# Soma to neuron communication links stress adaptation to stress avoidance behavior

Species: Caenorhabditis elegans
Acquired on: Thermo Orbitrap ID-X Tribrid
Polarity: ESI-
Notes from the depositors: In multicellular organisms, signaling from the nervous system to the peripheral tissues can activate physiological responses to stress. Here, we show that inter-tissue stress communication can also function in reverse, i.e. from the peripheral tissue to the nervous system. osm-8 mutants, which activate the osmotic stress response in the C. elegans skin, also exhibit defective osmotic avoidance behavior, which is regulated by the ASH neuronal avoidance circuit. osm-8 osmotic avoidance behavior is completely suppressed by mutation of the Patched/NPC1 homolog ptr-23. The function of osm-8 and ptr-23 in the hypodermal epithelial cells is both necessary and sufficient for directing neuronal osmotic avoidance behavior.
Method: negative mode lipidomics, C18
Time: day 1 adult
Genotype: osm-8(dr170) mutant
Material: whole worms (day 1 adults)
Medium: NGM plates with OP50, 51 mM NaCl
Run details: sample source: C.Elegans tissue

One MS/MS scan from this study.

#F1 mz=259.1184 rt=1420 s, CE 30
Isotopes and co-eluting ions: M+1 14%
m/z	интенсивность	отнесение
121.0296	100	C7H5O2-
259.1188	43	C12H19O6- (precursor)
59.0139	31	C2H3O2-
53.9748	22

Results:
F1 (259.1184): Composition C12H19O6-; not identified further.
